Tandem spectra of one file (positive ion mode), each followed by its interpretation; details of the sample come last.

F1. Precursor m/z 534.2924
70.0649 39 C4H8N+
116.0707 19 C5H10NO2+
209.0920 5 C10H13N2O3+
213.1236 100 C10H17N2O3+
326.2072 13 C16H28N3O4+
534.2921 14 C26H40N5O7+ precursor
Call: C26H40N5O7+; most likely C26H39N5O7 as [M+H]+. No structure assigned. Estimated probability 0.95. RT = 340 s

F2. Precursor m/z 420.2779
138.0219 41 C3H8NO3S+
156.0326 100 C3H10NO4S+
157.0350 4
420.2776 17 C21H42NO5S+ precursor
Call: Level 3: related to FA 18:1 amide of taurine, with +CH2O (+30.0106 Da). Ion C21H42NO5S+, neutral C21H41NO5S. Treat the relationship as a lead only. RT = 688 s

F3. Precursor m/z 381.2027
70.0648 6 C4H8N+
107.0497 4
118.0870 5 C5H12NO2+
136.0759 100 C8H10NO+
159.0816 7
236.1289 30 C13H18NO3+
264.1237 28 C14H18NO4+
Call: C19H29N2O6+; most likely C19H28N2O6 as [M+H]+. No structure assigned. Estimated probability 0.97. RT = 340 s

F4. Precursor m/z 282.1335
91.0543 11 C7H7+
119.0494 16 C8H7O+
123.0441 23 C7H7O2+
136.0757 100 C8H10NO+
147.0444 10 C9H7O2+
159.0805 7
162.0552 37 C9H8NO2+
165.0548 30 C9H9O3+
182.0811 52 C9H12NO3+
208.0604 17 C10H10NO4+ (loss of C4H10O)
218.1175 14 C13H16NO2+ (loss of CH2O2 + H2O)
264.1228 36 C14H18NO4+ (loss of H2O)
Call: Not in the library, but it fragments like 3-hydroxyundecanoyl tyrosine (CCCCCCCCC(O)CC(=O)NC(Cc1ccc(O)cc1)C(=O)O) offset by -84.0939 = -C6H12. So [M+H]+ of C14H19NO5. Suggests C6H12 fewer (shorter chain). Treat the relationship as a lead only. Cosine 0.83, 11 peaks. RT = 214 s

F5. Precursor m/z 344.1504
70.0646 4
91.0541 7 C7H7+
117.0337 17 C8H5O+
145.0287 59 C9H5O2+
177.0551 100 C10H9O3+
344.1480 9 C19H22NO5+ precursor
Call: The ion is C19H22NO5+. Estimated probability 1.00. RT = 450 s

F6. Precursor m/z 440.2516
70.0647 26 C4H8N+
116.0704 24 C5H10NO2+
183.1483 5
213.1234 100 C10H17N2O3+
Call: C20H34N5O6+; most likely C20H33N5O6 as [M+H]+. No structure assigned. Class: Polypeptides. Estimated probability 0.99. RT = 268 s

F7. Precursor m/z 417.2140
70.0649 45 C4H8N+
116.0710 22 C5H10NO2+
120.0810 23 C8H10N+
127.0870 100 C6H11N2O+
155.0818 53 C7H11N2O2+
159.1130 6 C7H15N2O2+
274.1561 8 C15H20N3O2+
302.1501 42 C16H20N3O3+
417.2130 25 C21H29N4O5+ precursor
Call: C21H29N4O5+; most likely C21H28N4O5 as [M+H]+. No structure assigned. Estimated probability 1.00. RT = 335 s.
Possible structures for C21H28N4O5 [M+H]+ (probability): 21% NCC(=O)N1CCCC1C(=O)NC(Cc1ccccc1)C(=O)N1CCCC1C(=O)O (in silico); 79% none of these

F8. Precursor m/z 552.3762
70.0648 100 C4H8N+
86.0962 24 C5H12N+
116.0709 6 C5H10NO2+
136.0756 23 C8H10NO+
183.1494 65 C10H19N2O+
211.1449 33 C11H19N2O2+
229.1552 76 C11H21N2O3+
235.1454 9 C13H19N2O2+
245.1299 7
324.2289 5 C17H30N3O3+
552.3747 62 C28H50N5O6+ precursor
Call: C28H50N5O6+; most likely C28H49N5O6 as [M+H]+. No structure assigned. Estimated probability 0.92. RT = 446 s.
Possible structures for C28H49N5O6 [M+H]+ (probability): 23% CC(C)CC(N)C(=O)N1CCCC1C(=O)NC(CC(C)C)C(=O)N1CCCC1C(=O)NC(CC(C)C)C(=O)O; 8% CCC(C)C(N)C(=O)N1CCCC1C(=O)NC(C(=O)N1CCCC1C(=O)NC(C(=O)O)C(C)CC)C(C)CC (in silico); 69% none of these

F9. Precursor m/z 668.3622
70.0647 30 C4H8N+
86.0962 4 C5H12N+
167.0818 12 C8H11N2O2+
184.1080 17 C8H14N3O2+
201.1230 18 C9H17N2O3+
212.1028 55 C9H14N3O3+
229.1548 100 C11H21N2O3+
230.1578 12
309.1441 9 C15H21N2O5+
343.1972 5
440.2494 57
668.3575 47 C30H50N7O10+ precursor
Call: C30H50N7O10+; most likely C30H49N7O10 as [M+H]+. No structure assigned. Estimated probability 0.98. RT = 371 s

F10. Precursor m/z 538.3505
86.0963 16 C5H12N+
104.1070 57 C5H14NO+
125.0001 15 C2H6O4P+
184.0736 100 C5H15NO4P+
538.3499 67 C26H53NO8P+ precursor
Call: Lipid LPC 18:1;O (C26H52NO8P, [M+H]+); chains and positions are not fixed. Estimated probability 0.91. RT = 716 s

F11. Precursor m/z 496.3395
86.0961 19 C5H12N+
104.1068 53 C5H14NO+
124.9998 15 C2H6O4P+
166.0629 3
184.0734 100 C5H15NO4P+
185.0766 5
496.3389 57 C24H51NO7P+ precursor
Call: Fragments are those of a lysophosphatidylcholine. Mass fits LPC 16:0, C24H50NO7P, as [M+H]+. RT = 766 s

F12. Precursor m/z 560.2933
70.0648 21 C4H8N+
140.0712 4 C7H10NO2+
203.1028 31 C8H15N2O4+
217.1185 100 C9H17N2O4+
231.0976 19 C9H15N2O5+
330.2035 6 C15H28N3O5+
560.2914 17 C24H42N5O10+ precursor
Call: C24H42N5O10+; most likely C24H41N5O10 as [M+H]+. No structure assigned. Estimated probability 0.96. RT = 276 s.
Possible structures for C24H41N5O10 [M+H]+ (probability): 12% CCC(C)C(NC(=O)C(CCC(=O)O)NC(=O)C(N)C(C)O)C(=O)N1CCCC1C(=O)NC(C(=O)O)C(C)O (in silico); 7% CC(C)CC(NC(=O)C(CCC(=O)O)NC(=O)C(N)C(C)O)C(=O)N1CCCC1C(=O)NC(C(=O)O)C(C)O (in silico); 81% none of these

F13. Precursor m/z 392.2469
138.0220 36 C3H8NO3S+
156.0327 100 C3H10NO4S+
392.2467 15 C19H38NO5S+ precursor
Call: The ion is C19H38NO5S+. Estimated probability 0.95. RT = 653 s

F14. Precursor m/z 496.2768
70.0649 100 C4H8N+
71.0681 4
86.0963 4
169.0609 8 C7H9N2O3+
183.1497 54 C10H19N2O+
184.1532 5
238.1204 3
266.1141 21 C12H16N3O4+
328.2244 7
351.2030 68 C17H27N4O4+
379.1978 44 C18H27N4O5+
450.2716 5 C22H36N5O5+ (loss of CH2O2)
478.2656 8 C23H36N5O6+ (loss of H2O)
496.2764 25 C23H38N5O7+ precursor
Call: C23H38N5O7+; most likely C23H37N5O7 as [M+H]+. No structure assigned. Estimated probability 0.93. RT = 349 s.
Possible structures for C23H37N5O7 [M+H]+ (probability): 8% CCC(C)C(NC(=O)C1CCCN1C(=O)CNC(=O)C1CCC(=O)N1)C(=O)NC(C(=O)O)C(C)C (in silico); 6% CC(C)CC(NC(=O)C1CCCN1C(=O)CNC(=O)C1CCC(=O)N1)C(=O)NC(C(=O)O)C(C)C (in silico); 86% none of these

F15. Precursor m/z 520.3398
86.0962 20 C5H12N+
104.1069 53 C5H14NO+
124.9998 15 C2H6O4P+
166.0627 4
184.0735 100 C5H15NO4P+
185.0764 5
520.3394 53 C26H51NO7P+ precursor
Call: LPC 18:2, C26H50NO7P, [M+H]+; lysophosphatidylcholine by its class-specific fragments. Double-bond position and branching are not determined. RT = 747 s

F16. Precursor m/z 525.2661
70.0648 100 C4H8N+
72.0800 5 C4H10N+
86.0962 32 C5H12N+
98.0600 4 C5H8NO+
110.0715 21 C5H8N3+
116.0705 14 C5H10NO2+
126.0550 6 C6H8NO2+
130.0499 18 C5H8NO3+
147.0765 52 C5H11N2O3+
183.1492 15 C10H19N2O+
187.1079 8 C8H15N2O3+
211.1446 5 C11H19N2O2+
213.1237 27 C10H17N2O3+
217.1189 53
244.1294 65 C10H18N3O4+
314.1716 19 C14H24N3O5+
525.2646 4 C23H37N6O8+ precursor
Call: C23H37N6O8+; most likely C23H36N6O8 as [M+H]+. No structure assigned. Estimated probability 0.97. RT = 281 s

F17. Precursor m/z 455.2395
83.0849 7 C6H11+
98.9838 12 H4O4P+
121.1011 6 C9H13+
155.0107 11 C3H8O5P+
209.1899 3
283.2267 100 C17H31O3+
Call: Lipid LPG 14:1 (C20H39O9P, [M+H]+); chains and positions are not fixed. Estimated probability 0.95. RT = 637 s

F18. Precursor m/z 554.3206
70.0648 38 C4H8N+
86.0965 11 C5H12N+
126.0549 5 C6H8NO2+
155.1178 3
183.1150 3
200.1397 12 C9H18N3O2+
229.1548 93 C11H21N2O3+
326.2076 100 C16H28N3O4+
554.3204 8 C26H44N5O8+ precursor
Call: C26H44N5O8+; most likely C26H43N5O8 as [M+H]+. No structure assigned. Class: Polypeptides. Estimated probability 0.97. RT = 382 s.
Possible structures for C26H43N5O8 [M+H]+ (probability): 11% CCC(C)C(NC(=O)C1CCCN1C(=O)C1CCCN1C(=O)C(NC(=O)C(N)CC(=O)O)C(C)CC)C(=O)O (in silico); 89% none of these

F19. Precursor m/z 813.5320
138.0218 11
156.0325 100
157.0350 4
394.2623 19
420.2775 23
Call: Not annotated. RT = 673 s

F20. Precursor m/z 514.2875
70.0651 26 C4H8N+
159.0768 12 C6H11N2O3+
187.0715 5 C7H11N2O4+
229.1551 100 C11H21N2O3+
514.2859 7 C23H40N5O8+ precursor
Call: The ion is C23H40N5O8+. Estimated probability 0.99. RT = 332 s

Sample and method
Organism or sample type: Thalassobius
Acquired on: impact II
Medium: agar
Extract: Lyophilized
Strain: Cn-5-15
Dataset: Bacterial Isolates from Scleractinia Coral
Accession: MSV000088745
